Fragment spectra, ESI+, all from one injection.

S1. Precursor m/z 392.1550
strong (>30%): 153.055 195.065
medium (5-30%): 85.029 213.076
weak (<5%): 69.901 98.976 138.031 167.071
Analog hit: 3-[4-methoxy-2-[(2S,3R,4S,5S,6R)-3,4,5-trihydroxy-6-(hydroxymethyl)oxan-2-yl]oxyphenyl]propanoic acid | COc1ccc(CCC(=O)O)c(OC2OC(CO)C(O)C(O)C2O)c1 | [M+NH4]+ | delta +15.9949 | +O. Likely C16H22O10, observed as [M+NH4]+. Probably an extra oxygen (hydroxylated or oxidized form); the site is not known. Treat the relationship as a lead only. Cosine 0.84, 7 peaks. Energy setting: 27.5.
Peak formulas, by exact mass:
- m/z 85.029 C4H5O2+
- m/z 153.055 C8H9O3+
- m/z 167.071 C9H11O3+
- m/z 195.065 C10H11O4+
- m/z 213.076 C10H13O5+

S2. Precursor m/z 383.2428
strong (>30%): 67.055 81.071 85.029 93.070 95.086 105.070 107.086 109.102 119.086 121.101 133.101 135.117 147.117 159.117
The ion is C21H35O6+. Class: Prenol lipids. Energy setting: 27.5.
Peak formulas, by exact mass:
- m/z 67.055 C5H7+
- m/z 81.071 C6H9+
- m/z 85.029 C4H5O2+
- m/z 93.070 C7H9+
- m/z 95.086 C7H11+
- m/z 105.070 C8H9+
- m/z 107.086 C8H11+
- m/z 109.102 C8H13+
- m/z 119.086 C9H11+
- m/z 121.101 C9H13+
- m/z 133.101 C10H13+
- m/z 135.117 C10H15+
- m/z 147.117 C11H15+
- m/z 159.117 C12H15+

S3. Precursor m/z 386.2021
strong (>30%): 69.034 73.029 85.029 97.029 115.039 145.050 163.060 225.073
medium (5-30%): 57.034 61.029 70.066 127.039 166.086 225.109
Likely formula C15H28O10 ([M+NH4]+, ion C15H32NO10+). Energy setting: 27.5.
Peak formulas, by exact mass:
- m/z 57.034 C3H5O+
- m/z 61.029 C2H5O2+
- m/z 69.034 C4H5O+
- m/z 73.029 C3H5O2+
- m/z 85.029 C4H5O2+
- m/z 97.029 C5H5O2+
- m/z 115.039 C5H7O3+
- m/z 127.039 C6H7O3+
- m/z 145.050 C6H9O4+
- m/z 163.060 C6H11O5+
- m/z 166.086 C9H12NO2+

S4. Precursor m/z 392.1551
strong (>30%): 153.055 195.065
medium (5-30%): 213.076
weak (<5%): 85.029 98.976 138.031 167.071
Likely formula C16H22O10 ([M+NH4]+, ion C16H26NO10+). Energy setting: 27.5.
Peak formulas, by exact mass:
- m/z 153.055 C8H9O3+
- m/z 195.065 C10H11O4+
- m/z 213.076 C10H13O5+

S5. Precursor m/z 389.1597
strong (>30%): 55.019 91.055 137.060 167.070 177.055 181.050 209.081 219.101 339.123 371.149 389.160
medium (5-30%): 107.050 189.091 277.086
Level 4: C21H25O7+. Energy setting: 27.5.
Peak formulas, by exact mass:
- m/z 55.019 C3H3O+
- m/z 91.055 C7H7+
- m/z 107.050 C7H7O+
- m/z 137.060 C8H9O2+
- m/z 167.070 C9H11O3+
- m/z 177.055 C10H9O3+
- m/z 181.050 C9H9O4+
- m/z 189.091 C12H13O2+
- m/z 209.081 C11H13O4+
- m/z 219.101 C13H15O3+
- m/z 277.086 C18H13O3+
- m/z 339.123 C20H19O5+ loss of CH6O2
- m/z 371.149 C21H23O6+ loss of H2O
- m/z 389.160 precursor

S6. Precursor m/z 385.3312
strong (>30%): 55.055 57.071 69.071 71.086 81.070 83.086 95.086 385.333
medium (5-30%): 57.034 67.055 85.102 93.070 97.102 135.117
Likely formula C23H44O4 ([M+H]+, ion C23H45O4+). Energy setting: 27.5.
Peak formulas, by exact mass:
- m/z 55.055 C4H7+
- m/z 57.034 C3H5O+
- m/z 57.071 C4H9+
- m/z 67.055 C5H7+
- m/z 69.071 C5H9+
- m/z 71.086 C5H11+
- m/z 81.070 C6H9+
- m/z 83.086 C6H11+
- m/z 85.102 C6H13+
- m/z 93.070 C7H9+
- m/z 95.086 C7H11+
- m/z 97.102 C7H13+
- m/z 135.117 C10H15+
- m/z 385.333 precursor

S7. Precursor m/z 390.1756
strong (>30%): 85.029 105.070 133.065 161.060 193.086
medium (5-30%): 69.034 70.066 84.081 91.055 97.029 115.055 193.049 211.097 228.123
The ion is C17H28NO9+. Energy setting: 27.5.
Peak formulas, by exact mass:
- m/z 69.034 C4H5O+
- m/z 85.029 C4H5O2+
- m/z 91.055 C7H7+
- m/z 97.029 C5H5O2+
- m/z 105.070 C8H9+
- m/z 115.055 C9H7+
- m/z 133.065 C9H9O+
- m/z 161.060 C10H9O2+
- m/z 193.049 C10H9O4+
- m/z 193.086 C11H13O3+
- m/z 211.097 C11H15O4+
- m/z 228.123 C11H18NO4+

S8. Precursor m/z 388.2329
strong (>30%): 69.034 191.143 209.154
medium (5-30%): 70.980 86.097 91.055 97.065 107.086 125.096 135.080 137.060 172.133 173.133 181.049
Likely formula C19H30O7 ([M+NH4]+, ion C19H34NO7+). Energy setting: 27.5.
Peak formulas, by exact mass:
- m/z 69.034 C4H5O+
- m/z 91.055 C7H7+
- m/z 97.065 C6H9O+
- m/z 107.086 C8H11+
- m/z 125.096 C8H13O+
- m/z 135.080 C9H11O+
- m/z 137.060 C8H9O2+
- m/z 172.133 C9H18NO2+
- m/z 173.133 C13H17+
- m/z 181.049 C9H9O4+
- m/z 191.143 C13H19O+
- m/z 209.154 C13H21O2+

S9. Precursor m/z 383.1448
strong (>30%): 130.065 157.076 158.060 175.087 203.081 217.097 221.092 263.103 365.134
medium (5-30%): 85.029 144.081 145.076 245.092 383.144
Likely formula C17H22N2O8 ([M+H]+, ion C17H23N2O8+). Energy setting: 27.5.
Peak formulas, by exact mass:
- m/z 85.029 C4H5O2+
- m/z 130.065 C9H8N+
- m/z 144.081 C10H10N+
- m/z 145.076 C9H9N2+
- m/z 157.076 C10H9N2+
- m/z 158.060 C10H8NO+
- m/z 175.087 C10H11N2O+
- m/z 203.081 C11H11N2O2+
- m/z 217.097 C12H13N2O2+
- m/z 221.092 C11H13N2O3+
- m/z 245.092 C13H13N2O3+
- m/z 263.103 C13H15N2O4+
- m/z 365.134 C17H21N2O7+ loss of H2O
- m/z 383.144 precursor

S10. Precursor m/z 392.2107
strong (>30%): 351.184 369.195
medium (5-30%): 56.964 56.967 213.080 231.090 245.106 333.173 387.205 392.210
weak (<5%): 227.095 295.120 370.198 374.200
No annotation. Energy setting: 27.5.

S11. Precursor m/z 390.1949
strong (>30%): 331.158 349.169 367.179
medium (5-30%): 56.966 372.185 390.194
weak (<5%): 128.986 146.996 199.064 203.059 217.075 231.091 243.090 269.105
Unknown. Energy setting: 27.5.

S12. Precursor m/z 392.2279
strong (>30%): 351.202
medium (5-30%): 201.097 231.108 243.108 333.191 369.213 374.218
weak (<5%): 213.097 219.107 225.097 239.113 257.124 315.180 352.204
The ion is best explained as C18H34NO8+. Energy setting: 27.5.
Peak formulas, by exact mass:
- m/z 213.097 C7H17O7+
- m/z 239.113 C9H19O7+
- m/z 243.108 C8H19O8+
- m/z 257.124 C9H21O8+
- m/z 333.191 C16H29O7+ loss of C2H5NO
- m/z 351.202 C16H31O8+ loss of C2H3N
- m/z 374.218 C18H32NO7+ loss of H2O

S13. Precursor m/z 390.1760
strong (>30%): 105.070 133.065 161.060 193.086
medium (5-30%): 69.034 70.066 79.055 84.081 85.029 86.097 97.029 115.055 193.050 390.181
The ion is C17H28NO9+. Energy setting: 27.5.
Peak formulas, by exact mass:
- m/z 69.034 C4H5O+
- m/z 79.055 C6H7+
- m/z 85.029 C4H5O2+
- m/z 97.029 C5H5O2+
- m/z 105.070 C8H9+
- m/z 115.055 C9H7+
- m/z 133.065 C9H9O+
- m/z 161.060 C10H9O2+
- m/z 193.050 C10H9O4+
- m/z 193.086 C11H13O3+
- m/z 390.181 precursor

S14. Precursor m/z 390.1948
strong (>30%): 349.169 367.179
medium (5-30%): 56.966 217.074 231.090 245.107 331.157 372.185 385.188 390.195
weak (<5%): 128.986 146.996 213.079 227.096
Not annotated. Energy setting: 27.5.

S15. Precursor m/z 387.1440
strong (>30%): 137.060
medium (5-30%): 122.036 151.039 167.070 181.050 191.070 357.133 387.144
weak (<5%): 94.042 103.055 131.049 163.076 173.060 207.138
The ion is C21H23O7+. Energy setting: 27.5.
Peak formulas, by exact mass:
- m/z 137.060 C8H9O2+
- m/z 151.039 C8H7O3+
- m/z 167.070 C9H11O3+
- m/z 181.050 C9H9O4+
- m/z 191.070 C11H11O3+
- m/z 387.144 precursor

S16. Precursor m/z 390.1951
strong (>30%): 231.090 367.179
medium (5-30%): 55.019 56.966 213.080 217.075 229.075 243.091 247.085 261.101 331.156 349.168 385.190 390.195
Not annotated. Energy setting: 27.5.

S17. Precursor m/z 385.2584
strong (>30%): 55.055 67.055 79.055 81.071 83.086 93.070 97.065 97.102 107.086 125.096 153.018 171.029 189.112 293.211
The ion is C21H37O6+. Energy setting: 27.5.
Peak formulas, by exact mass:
- m/z 55.055 C4H7+
- m/z 67.055 C5H7+
- m/z 79.055 C6H7+
- m/z 81.071 C6H9+
- m/z 83.086 C6H11+
- m/z 93.070 C7H9+
- m/z 97.065 C6H9O+
- m/z 97.102 C7H13+
- m/z 107.086 C8H11+
- m/z 125.096 C8H13O+
- m/z 153.018 C7H5O4+
- m/z 171.029 C7H7O5+
- m/z 189.112 C9H17O4+
- m/z 293.211 C18H29O3+ loss of C3H8O3

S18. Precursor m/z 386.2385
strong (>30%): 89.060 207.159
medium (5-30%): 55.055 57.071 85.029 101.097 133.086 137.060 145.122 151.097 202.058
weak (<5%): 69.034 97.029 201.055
Likely formula C16H32O9 ([M+NH4]+, ion C16H36NO9+). Class: Organooxygen compounds. Energy setting: 27.5.
Peak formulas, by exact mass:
- m/z 55.055 C4H7+
- m/z 57.071 C4H9+
- m/z 69.034 C4H5O+
- m/z 85.029 C4H5O2+
- m/z 89.060 C4H9O2+
- m/z 97.029 C5H5O2+
- m/z 101.097 C6H13O+
- m/z 133.086 C6H13O3+
- m/z 137.060 C8H9O2+
- m/z 145.122 C8H17O2+
- m/z 151.097 C6H15O4+
- m/z 207.159 C10H23O4+
Chance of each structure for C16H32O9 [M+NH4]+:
- CCCCOCCOCCOCCOC1OC(CO)C(O)C(O)C1O (in silico) (0.22)
- not listed (0.78)

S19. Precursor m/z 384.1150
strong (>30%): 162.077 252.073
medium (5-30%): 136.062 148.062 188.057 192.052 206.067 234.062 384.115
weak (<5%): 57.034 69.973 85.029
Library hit: S-N6-succinyladenosine; C14H17N5O8; [M+H]+; OC1C(CO)OC(n2cnc3c(NC(CC(=O)O)C(=O)O)ncnc32)C1O. Compound class: Purine nucleosides. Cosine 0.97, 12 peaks. Energy setting: 27.5.
Peak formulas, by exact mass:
- m/z 85.029 C4H5O2+
- m/z 136.062 C5H6N5+ protonated adenine
- m/z 148.062 C6H6N5+
- m/z 384.115 precursor

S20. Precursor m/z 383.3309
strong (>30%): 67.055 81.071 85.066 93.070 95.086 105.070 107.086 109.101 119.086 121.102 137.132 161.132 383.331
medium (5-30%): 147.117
The ion is C27H43O+. Energy setting: 27.5.
Peak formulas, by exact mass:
- m/z 67.055 C5H7+
- m/z 81.071 C6H9+
- m/z 85.066 C5H9O+
- m/z 93.070 C7H9+
- m/z 95.086 C7H11+
- m/z 105.070 C8H9+
- m/z 107.086 C8H11+
- m/z 109.101 C8H13+
- m/z 119.086 C9H11+
- m/z 121.102 C9H13+
- m/z 137.132 C10H17+
- m/z 147.117 C11H15+
- m/z 161.132 C12H17+
- m/z 383.331 precursor

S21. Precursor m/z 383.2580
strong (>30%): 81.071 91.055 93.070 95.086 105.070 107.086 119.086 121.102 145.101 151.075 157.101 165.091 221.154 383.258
The ion is C25H35O3+. Class: Prenol lipids. Energy setting: 27.5.
Peak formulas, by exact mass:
- m/z 81.071 C6H9+
- m/z 91.055 C7H7+
- m/z 93.070 C7H9+
- m/z 95.086 C7H11+
- m/z 105.070 C8H9+
- m/z 107.086 C8H11+
- m/z 119.086 C9H11+
- m/z 121.102 C9H13+
- m/z 145.101 C11H13+
- m/z 151.075 C9H11O2+
- m/z 157.101 C12H13+
- m/z 165.091 C10H13O2+
- m/z 221.154 C14H21O2+
- m/z 383.258 precursor

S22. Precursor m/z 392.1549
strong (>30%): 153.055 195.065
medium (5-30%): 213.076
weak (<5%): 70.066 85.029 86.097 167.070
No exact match. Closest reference: 3-[4-methoxy-2-[(2S,3R,4S,5S,6R)-3,4,5-trihydroxy-6-(hydroxymethyl)oxan-2-yl]oxyphenyl]propanoic acid, COc1ccc(CCC(=O)O)c(OC2OC(CO)C(O)C(O)C2O)c1 ([M+NH4]+ 376.1602), shifted by +15.9949 (+O). That gives C16H22O10 ([M+NH4]+). Likely change: an extra oxygen (hydroxylated or oxidized form). Treat the relationship as a lead only. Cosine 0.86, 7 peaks. Energy setting: 27.5.
Peak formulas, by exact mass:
- m/z 85.029 C4H5O2+
- m/z 153.055 C8H9O3+
- m/z 167.070 C9H11O3+
- m/z 195.065 C10H11O4+
- m/z 213.076 C10H13O5+

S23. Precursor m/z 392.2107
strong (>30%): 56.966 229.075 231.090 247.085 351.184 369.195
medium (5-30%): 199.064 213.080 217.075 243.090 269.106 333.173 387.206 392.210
No annotation. Energy setting: 27.5.

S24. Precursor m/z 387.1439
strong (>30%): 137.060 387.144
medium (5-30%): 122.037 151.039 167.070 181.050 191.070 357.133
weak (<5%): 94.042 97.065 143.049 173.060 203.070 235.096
The ion is C21H23O7+. Energy setting: 27.5.
Peak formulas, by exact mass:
- m/z 137.060 C8H9O2+
- m/z 151.039 C8H7O3+
- m/z 167.070 C9H11O3+
- m/z 181.050 C9H9O4+
- m/z 191.070 C11H11O3+
- m/z 357.133 C20H21O6+ loss of CH2O
- m/z 387.144 precursor

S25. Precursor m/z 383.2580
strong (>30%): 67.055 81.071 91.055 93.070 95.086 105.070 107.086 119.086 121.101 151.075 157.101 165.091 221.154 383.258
Likely formula C25H34O3 ([M+H]+, ion C25H35O3+). Class: Prenol lipids. Energy setting: 27.5.
Peak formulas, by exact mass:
- m/z 67.055 C5H7+
- m/z 81.071 C6H9+
- m/z 91.055 C7H7+
- m/z 93.070 C7H9+
- m/z 95.086 C7H11+
- m/z 105.070 C8H9+
- m/z 107.086 C8H11+
- m/z 119.086 C9H11+
- m/z 121.101 C9H13+
- m/z 151.075 C9H11O2+
- m/z 157.101 C12H13+
- m/z 165.091 C10H13O2+
- m/z 221.154 C14H21O2+
- m/z 383.258 precursor
Chance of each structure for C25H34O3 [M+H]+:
- 5,6-epoxy-3-hydroxy-5,6-dihydro-12'-apo-beta-caroten-12'-al, CC(C=O)=CC=CC=C(C)C=CC=C(C)C=CC12OC1(C)CC(O)CC2(C)C (0.25)
- CC(C=O)=CC=CC=C(C)C=CC=C(C)C=C=C1C(C)(C)CC(O)CC1(C)O (0.04)
- CC(C=CC=C(C)C=CC1=C(C)C(=O)C(O)CC1(C)C)=CC=CC=C(C)CO (in silico) (0.03)
- not listed (0.68)

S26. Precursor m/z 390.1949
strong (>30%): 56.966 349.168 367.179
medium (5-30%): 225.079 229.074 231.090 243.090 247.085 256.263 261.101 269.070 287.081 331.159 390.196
Unknown. Energy setting: 27.5.

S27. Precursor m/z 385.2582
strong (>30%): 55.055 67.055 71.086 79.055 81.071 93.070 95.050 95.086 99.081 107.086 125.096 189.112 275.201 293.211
The ion is C21H37O6+. Energy setting: 27.5.
Peak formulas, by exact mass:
- m/z 55.055 C4H7+
- m/z 67.055 C5H7+
- m/z 71.086 C5H11+
- m/z 79.055 C6H7+
- m/z 81.071 C6H9+
- m/z 93.070 C7H9+
- m/z 95.050 C6H7O+
- m/z 95.086 C7H11+
- m/z 99.081 C6H11O+
- m/z 107.086 C8H11+
- m/z 125.096 C8H13O+
- m/z 189.112 C9H17O4+
- m/z 275.201 C18H27O2+
- m/z 293.211 C18H29O3+ loss of C3H8O3

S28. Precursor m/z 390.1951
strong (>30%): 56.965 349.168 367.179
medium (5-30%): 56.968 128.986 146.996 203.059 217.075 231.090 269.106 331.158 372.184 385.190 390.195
Unknown. Energy setting: 27.5.

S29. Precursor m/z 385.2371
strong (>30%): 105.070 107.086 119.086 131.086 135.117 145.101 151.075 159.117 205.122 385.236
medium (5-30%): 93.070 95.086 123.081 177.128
The ion is C24H33O4+. Energy setting: 27.5.
Peak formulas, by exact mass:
- m/z 93.070 C7H9+
- m/z 95.086 C7H11+
- m/z 105.070 C8H9+
- m/z 107.086 C8H11+
- m/z 119.086 C9H11+
- m/z 123.081 C8H11O+
- m/z 131.086 C10H11+
- m/z 135.117 C10H15+
- m/z 145.101 C11H13+
- m/z 151.075 C9H11O2+
- m/z 159.117 C12H15+
- m/z 177.128 C12H17O+
- m/z 205.122 C13H17O2+
- m/z 385.236 precursor

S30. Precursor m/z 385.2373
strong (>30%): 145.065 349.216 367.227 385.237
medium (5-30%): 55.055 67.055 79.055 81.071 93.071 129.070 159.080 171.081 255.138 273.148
The ion is C24H33O4+. Energy setting: 27.5.
Peak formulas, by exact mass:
- m/z 55.055 C4H7+
- m/z 67.055 C5H7+
- m/z 79.055 C6H7+
- m/z 81.071 C6H9+
- m/z 93.071 C7H9+
- m/z 129.070 C10H9+
- m/z 145.065 C10H9O+
- m/z 159.080 C11H11O+
- m/z 171.081 C12H11O+
- m/z 255.138 C17H19O2+
- m/z 273.148 C17H21O3+
- m/z 367.227 C24H31O3+ loss of H2O
- m/z 385.237 precursor

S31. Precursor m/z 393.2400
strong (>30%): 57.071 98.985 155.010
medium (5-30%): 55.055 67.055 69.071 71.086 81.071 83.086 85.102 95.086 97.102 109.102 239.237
The ion is C19H38O6P+. Energy setting: 27.5.
Peak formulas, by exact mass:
- m/z 55.055 C4H7+
- m/z 57.071 C4H9+
- m/z 67.055 C5H7+
- m/z 69.071 C5H9+
- m/z 71.086 C5H11+
- m/z 81.071 C6H9+
- m/z 83.086 C6H11+
- m/z 85.102 C6H13+
- m/z 95.086 C7H11+
- m/z 97.102 C7H13+
- m/z 98.985 H4O4P+
- m/z 109.102 C8H13+
- m/z 155.010 C3H8O5P+
- m/z 239.237 C16H31O+
Chance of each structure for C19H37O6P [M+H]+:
- CPA(16:0/0:0), CCCCCCCCCCCCCCCC(=O)OCC1COP(=O)(O)O1 (0.30)
- not listed (0.70)

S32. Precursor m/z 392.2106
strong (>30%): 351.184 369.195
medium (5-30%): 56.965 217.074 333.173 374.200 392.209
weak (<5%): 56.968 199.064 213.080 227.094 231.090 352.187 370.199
No confident match or formula. Energy setting: 27.5.

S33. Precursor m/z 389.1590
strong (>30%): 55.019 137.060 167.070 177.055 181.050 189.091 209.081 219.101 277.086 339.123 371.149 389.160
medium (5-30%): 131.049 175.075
The ion is C21H25O7+. Energy setting: 27.5.
Peak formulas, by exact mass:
- m/z 55.019 C3H3O+
- m/z 131.049 C9H7O+
- m/z 137.060 C8H9O2+
- m/z 167.070 C9H11O3+
- m/z 175.075 C11H11O2+
- m/z 177.055 C10H9O3+
- m/z 181.050 C9H9O4+
- m/z 189.091 C12H13O2+
- m/z 209.081 C11H13O4+
- m/z 277.086 C18H13O3+
- m/z 339.123 C20H19O5+ loss of CH6O2
- m/z 371.149 C21H23O6+ loss of H2O
- m/z 389.160 precursor

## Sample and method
Organism listed for the study: Hydrangea macrophylla
MS platform: Q Exactive
Study: Reference metabolome of Hydrangea macrophylla, several tissues, redundant spectra removed
